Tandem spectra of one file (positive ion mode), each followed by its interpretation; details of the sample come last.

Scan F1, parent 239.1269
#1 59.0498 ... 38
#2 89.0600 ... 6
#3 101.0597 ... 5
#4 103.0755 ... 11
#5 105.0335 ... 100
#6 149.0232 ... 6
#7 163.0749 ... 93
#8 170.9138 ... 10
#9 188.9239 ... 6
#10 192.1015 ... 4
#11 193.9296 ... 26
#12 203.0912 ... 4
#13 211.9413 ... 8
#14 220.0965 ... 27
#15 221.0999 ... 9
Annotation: Likely formula C13H18O4 ([M+H]+, ion C13H19O4+). Retention time: 182 s.
Possible structures for C13H18O4 [M+H]+ (probability): 2-[2-(2-methoxyethoxy)ethoxy]-1-phenylethanone, COCCOCCOCC(=O)c1ccccc1 (14%); 1-(2-hydroxypropoxy)propan-2-yl benzoate, CC(O)COCC(C)OC(=O)c1ccccc1 (9%); not listed (77%)

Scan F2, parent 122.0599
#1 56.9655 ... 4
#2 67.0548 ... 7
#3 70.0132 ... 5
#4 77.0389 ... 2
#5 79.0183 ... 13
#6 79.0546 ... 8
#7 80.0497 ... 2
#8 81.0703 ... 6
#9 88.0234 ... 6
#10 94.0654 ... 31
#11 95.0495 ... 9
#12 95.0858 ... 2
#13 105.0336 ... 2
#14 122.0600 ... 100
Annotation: Composition C7H8NO+; not identified further. Retention time: 177 s.
Possible structures (probability): Benzamide, NC(=O)c1ccccc1 as [M+H]+ (17%); Gabaculine, NC1C=CC=C(C(=O)O)C1 as [M+H-H2O]+ (7%); NC=C1C=CC=CC1=O as [M+H]+ (3%); 6-aminocyclohexa-1,3-diene-1-carboxylic acid, NC1CC=CC=C1C(=O)O as [M+H-H2O]+ (3%); not listed (70%)

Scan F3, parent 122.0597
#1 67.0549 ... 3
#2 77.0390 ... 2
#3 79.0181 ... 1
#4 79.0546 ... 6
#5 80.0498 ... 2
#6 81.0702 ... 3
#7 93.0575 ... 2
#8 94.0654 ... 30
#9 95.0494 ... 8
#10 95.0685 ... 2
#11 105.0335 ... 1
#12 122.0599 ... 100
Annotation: Composition C7H8NO+; not identified further. Retention time: 145 s.

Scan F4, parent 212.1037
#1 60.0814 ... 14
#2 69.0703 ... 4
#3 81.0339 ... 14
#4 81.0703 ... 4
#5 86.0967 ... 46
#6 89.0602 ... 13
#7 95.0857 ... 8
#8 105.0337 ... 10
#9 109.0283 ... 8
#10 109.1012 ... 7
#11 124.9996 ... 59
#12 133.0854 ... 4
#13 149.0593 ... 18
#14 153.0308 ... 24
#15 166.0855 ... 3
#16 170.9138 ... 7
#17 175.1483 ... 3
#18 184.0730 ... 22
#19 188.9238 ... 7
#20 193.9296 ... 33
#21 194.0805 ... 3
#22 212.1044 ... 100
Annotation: Composition C7H19NO4P+; not identified further. Retention time: 158 s.
Possible structures for C7H19NO4P [M]+ (probability): 2-[ethoxy(hydroxy)phosphoryl]oxyethyl-trimethylazanium, CCOP(=O)(O)OCC[N+](C)(C)C (32%); not listed (68%)

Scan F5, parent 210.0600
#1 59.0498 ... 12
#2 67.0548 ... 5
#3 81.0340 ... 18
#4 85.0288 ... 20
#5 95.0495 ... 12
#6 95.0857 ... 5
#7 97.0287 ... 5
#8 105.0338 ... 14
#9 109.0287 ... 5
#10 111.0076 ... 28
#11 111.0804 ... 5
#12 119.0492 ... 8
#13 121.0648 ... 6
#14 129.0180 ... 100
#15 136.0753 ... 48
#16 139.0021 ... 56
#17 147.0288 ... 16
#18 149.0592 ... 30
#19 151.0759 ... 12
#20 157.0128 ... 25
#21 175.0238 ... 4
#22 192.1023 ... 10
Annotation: Likely formula C6H8O7 ([M+NH4]+, ion C6H12NO7+). Retention time: 149 s.
Possible structures for C6H8O7 [M+NH4]+ (probability): Citric acid, O=C(O)CC(O)(CC(=O)O)C(=O)O (26%); 2-(dioxiran-3-ylmethyl)-2-hydroxybutanedioic acid, O=C(O)CC(O)(CC1OO1)C(=O)O (3%); not listed (71%)

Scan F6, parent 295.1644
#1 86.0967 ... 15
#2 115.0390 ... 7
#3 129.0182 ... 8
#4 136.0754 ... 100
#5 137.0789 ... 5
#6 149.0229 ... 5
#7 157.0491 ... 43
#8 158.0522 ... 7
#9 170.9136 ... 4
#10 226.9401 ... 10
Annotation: Ion formula probably C15H23N2O4+. Retention time: 178 s.
Possible structures for C15H22N2O4 [M+H]+ (probability): H-Tyr-Ile-OH, CCC(C)C(NC(=O)C(N)Cc1ccc(O)cc1)C(=O)O (10%); H-Tyr-Leu-OH, CC(C)CC(NC(=O)C(N)Cc1ccc(O)cc1)C(=O)O (9%); not listed (81%)

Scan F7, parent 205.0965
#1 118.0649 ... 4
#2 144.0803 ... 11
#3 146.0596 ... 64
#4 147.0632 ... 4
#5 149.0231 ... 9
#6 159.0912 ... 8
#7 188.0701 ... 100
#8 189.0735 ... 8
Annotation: C11H12N2O2, seen as [M+H]+. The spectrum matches Tryptophan, NC(Cc1c[nH]c2ccccc12)C(=O)O (MSI level 2). The isomer O=C(O)CNCc1c[nH]c2ccccc12 fits about as well. Retention time: 173 s.

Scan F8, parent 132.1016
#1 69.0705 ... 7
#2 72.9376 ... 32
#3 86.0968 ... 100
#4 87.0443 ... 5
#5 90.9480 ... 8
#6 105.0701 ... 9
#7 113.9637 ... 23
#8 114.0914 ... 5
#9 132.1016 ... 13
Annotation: Likely formula C6H13NO2 ([M+H]+, ion C6H14NO2+). Class: Carboxylic acids and derivatives. Retention time: 174 s.
Possible structures for C6H13NO2 [M+H]+ (probability): Leucine, CC(C)CC(N)C(=O)O (25%); Isoleucine, CCC(C)C(N)C(=O)O (11%); Norleucine, CCCCC(N)C(=O)O (3%); not listed (61%)

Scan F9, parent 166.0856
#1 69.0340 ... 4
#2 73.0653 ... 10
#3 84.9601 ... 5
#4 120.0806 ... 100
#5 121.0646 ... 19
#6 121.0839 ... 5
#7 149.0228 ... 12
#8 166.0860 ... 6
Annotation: Composition C9H12NO2+; not identified further. Retention time: 161 s.

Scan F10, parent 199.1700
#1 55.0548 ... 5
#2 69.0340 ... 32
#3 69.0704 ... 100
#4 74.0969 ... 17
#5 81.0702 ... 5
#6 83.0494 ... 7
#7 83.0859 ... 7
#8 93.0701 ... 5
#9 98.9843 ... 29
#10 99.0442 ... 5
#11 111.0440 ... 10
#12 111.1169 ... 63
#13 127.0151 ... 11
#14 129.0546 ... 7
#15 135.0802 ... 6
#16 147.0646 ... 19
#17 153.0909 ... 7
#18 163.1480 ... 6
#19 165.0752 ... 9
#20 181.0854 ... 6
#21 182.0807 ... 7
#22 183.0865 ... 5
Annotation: Composition C12H23O2+; not identified further. Retention time: 167 s.

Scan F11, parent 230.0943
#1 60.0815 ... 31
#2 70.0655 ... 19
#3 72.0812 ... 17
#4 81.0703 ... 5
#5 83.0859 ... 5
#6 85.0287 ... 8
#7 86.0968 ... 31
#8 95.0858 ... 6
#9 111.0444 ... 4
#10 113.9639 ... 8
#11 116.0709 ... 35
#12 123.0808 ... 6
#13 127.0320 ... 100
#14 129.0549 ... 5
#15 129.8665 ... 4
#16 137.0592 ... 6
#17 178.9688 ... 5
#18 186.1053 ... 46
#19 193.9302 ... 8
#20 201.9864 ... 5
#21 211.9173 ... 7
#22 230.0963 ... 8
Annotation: Composition C9H16N3O2S+; not identified further. Class: Carboxylic acids and derivatives. Retention time: 173 s.

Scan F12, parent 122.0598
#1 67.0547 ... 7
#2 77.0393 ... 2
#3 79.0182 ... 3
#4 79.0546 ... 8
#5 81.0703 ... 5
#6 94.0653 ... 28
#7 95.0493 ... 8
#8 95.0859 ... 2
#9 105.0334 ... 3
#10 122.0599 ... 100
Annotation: Composition C7H8NO+; not identified further. Retention time: 166 s.

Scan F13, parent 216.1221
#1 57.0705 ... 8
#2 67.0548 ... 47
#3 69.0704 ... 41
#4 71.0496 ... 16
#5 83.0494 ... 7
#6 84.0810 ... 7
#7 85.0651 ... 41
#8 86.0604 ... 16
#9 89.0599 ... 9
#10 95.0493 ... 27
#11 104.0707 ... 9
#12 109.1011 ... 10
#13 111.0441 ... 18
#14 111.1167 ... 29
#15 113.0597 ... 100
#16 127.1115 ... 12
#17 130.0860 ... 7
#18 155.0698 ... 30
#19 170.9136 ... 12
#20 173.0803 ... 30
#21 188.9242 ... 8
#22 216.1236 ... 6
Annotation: Composition C10H18NO4+; not identified further. Retention time: 184 s.

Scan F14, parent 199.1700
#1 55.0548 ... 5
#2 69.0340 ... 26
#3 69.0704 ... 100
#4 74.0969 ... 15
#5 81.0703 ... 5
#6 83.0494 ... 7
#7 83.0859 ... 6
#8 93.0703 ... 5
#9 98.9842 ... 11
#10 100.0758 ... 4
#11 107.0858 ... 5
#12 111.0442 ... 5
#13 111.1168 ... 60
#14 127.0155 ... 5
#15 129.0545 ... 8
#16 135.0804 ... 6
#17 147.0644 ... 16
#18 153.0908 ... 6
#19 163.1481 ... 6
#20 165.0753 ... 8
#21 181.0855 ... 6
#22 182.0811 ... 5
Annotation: Composition C12H23O2+; not identified further. Retention time: 182 s.

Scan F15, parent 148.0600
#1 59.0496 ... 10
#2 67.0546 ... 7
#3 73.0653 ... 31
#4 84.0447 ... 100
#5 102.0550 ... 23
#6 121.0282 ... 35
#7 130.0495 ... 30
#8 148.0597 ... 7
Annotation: glutamic acid, NC(CCC(=O)O)C(=O)O; C5H9NO4, [M+H]+. No standard was run. Class: Carboxylic acids and derivatives. Retention time: 152 s.
Possible structures for C5H9NO4 [M+H]+ (probability): glutamic acid, NC(CCC(=O)O)C(=O)O (92%); not listed (8%)

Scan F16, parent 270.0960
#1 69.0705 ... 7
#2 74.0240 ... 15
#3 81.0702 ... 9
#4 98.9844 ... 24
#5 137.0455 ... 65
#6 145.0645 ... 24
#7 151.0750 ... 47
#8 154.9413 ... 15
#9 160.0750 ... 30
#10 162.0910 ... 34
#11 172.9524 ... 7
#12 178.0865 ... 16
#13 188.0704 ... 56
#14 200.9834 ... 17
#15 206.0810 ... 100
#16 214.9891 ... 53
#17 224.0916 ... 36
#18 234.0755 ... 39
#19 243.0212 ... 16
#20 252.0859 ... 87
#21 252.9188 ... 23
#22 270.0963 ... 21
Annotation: Likely formula C12H15NO6 ([M+H]+, ion C12H16NO6+). Retention time: 149 s.
Possible structures for C12H15NO6 [M+H]+ (probability): NC(CC(O)(Cc1ccc(O)cc1)C(=O)O)C(=O)O (19%); not listed (81%)

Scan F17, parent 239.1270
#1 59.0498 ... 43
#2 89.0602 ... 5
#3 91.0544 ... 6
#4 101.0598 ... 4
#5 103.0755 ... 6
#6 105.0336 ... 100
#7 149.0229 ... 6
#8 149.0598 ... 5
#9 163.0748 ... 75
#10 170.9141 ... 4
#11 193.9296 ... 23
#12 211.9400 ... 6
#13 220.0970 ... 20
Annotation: Likely formula C13H18O4 ([M+H]+, ion C13H19O4+). Retention time: 171 s.
Possible structures for C13H18O4 [M+H]+ (probability): 2-[2-(2-methoxyethoxy)ethoxy]-1-phenylethanone, COCCOCCOCC(=O)c1ccccc1 (14%); 1-(2-hydroxypropoxy)propan-2-yl benzoate, CC(O)COCC(C)OC(=O)c1ccccc1 (9%); not listed (77%)

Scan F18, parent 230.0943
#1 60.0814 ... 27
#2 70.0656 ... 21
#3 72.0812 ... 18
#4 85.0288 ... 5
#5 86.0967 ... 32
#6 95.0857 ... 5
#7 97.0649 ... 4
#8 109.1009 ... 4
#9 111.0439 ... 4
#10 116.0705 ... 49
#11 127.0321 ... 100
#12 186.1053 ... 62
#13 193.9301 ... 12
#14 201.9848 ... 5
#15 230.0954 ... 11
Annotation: Composition C9H16N3O2S+; not identified further. Class: Carboxylic acids and derivatives. Retention time: 163 s.

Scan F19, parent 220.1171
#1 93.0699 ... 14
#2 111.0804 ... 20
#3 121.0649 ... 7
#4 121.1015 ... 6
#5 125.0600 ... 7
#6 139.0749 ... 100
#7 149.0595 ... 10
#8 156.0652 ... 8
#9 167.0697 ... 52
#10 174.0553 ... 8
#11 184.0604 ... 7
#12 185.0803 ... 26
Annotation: Likely formula C9H14O5 ([M+NH4]+, ion C9H18NO5+). Retention time: 180 s.
Possible structures for C9H14O5 [M+NH4]+ (probability): 5-oxononanedioic acid, O=C(O)CCCC(=O)CCCC(=O)O (6%); 4-oxononanedioic acid, O=C(O)CCCCC(=O)CCC(=O)O (5%); not listed (89%)

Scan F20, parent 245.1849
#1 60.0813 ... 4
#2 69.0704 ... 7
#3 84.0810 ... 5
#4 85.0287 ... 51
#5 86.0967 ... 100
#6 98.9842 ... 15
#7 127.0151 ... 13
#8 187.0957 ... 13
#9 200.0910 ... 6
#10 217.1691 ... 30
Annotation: Likely formula C12H24N2O3 ([M+H]+, ion C12H25N2O3+). Class: Carboxylic acids and derivatives. Retention time: 146 s.
Possible structures for C12H24N2O3 [M+H]+ (probability): Isoleucylisoleucine, CCC(C)C(N)C(=O)NC(C(=O)O)C(C)CC (6%); Leucylleucine, CC(C)CC(N)C(=O)NC(CC(C)C)C(=O)O (4%); not listed (90%)

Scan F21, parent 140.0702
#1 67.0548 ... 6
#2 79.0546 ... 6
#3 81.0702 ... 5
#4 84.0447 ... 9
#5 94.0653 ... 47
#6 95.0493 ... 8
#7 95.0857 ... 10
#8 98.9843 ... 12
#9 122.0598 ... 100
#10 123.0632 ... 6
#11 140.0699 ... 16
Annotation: Likely formula C7H9NO2 ([M+H]+, ion C7H10NO2+). Retention time: 183 s.

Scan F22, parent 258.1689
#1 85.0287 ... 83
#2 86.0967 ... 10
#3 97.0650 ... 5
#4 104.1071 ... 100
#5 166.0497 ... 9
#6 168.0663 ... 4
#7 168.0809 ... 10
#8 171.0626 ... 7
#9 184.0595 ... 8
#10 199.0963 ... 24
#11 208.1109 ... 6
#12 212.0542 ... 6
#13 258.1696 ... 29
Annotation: Composition C13H24NO4+; not identified further. Class: Fatty Acyls. Retention time: 164 s.

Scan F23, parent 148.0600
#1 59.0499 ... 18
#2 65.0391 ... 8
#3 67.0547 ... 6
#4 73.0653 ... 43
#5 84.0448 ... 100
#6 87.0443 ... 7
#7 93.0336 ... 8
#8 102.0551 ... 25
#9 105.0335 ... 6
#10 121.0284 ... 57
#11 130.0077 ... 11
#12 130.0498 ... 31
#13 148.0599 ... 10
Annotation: glutamic acid, NC(CCC(=O)O)C(=O)O; C5H9NO4, [M+H]+. No standard was run. Class: Carboxylic acids and derivatives. Retention time: 168 s.
Possible structures for C5H9NO4 [M+H]+ (probability): glutamic acid, NC(CCC(=O)O)C(=O)O (91%); not listed (9%)

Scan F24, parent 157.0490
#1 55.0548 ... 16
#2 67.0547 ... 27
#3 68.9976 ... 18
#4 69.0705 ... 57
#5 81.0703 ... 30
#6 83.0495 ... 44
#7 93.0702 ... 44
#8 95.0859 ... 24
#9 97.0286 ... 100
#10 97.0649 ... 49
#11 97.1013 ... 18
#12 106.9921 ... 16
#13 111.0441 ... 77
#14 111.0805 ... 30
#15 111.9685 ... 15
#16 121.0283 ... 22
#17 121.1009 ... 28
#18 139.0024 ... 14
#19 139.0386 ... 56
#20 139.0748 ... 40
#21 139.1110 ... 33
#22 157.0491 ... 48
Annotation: Likely formula C7H8O4 ([M+H]+, ion C7H9O4+). Retention time: 162 s.

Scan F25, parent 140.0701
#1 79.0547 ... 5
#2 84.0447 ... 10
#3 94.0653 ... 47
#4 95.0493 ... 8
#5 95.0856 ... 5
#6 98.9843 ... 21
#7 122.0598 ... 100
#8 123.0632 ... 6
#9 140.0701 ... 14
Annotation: Likely formula C7H9NO2 ([M+H]+, ion C7H10NO2+). Retention time: 162 s.

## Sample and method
Organisms in the study include: Bacteria, Fungi
Acquired on: Q Exactive Plus
Preparation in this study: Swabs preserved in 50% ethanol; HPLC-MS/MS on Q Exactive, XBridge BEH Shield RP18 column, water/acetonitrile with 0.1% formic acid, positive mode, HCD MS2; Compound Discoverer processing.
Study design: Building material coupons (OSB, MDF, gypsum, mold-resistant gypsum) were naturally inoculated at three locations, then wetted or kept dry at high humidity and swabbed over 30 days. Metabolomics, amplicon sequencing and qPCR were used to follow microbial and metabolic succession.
Material: building material coupon swab
Setting: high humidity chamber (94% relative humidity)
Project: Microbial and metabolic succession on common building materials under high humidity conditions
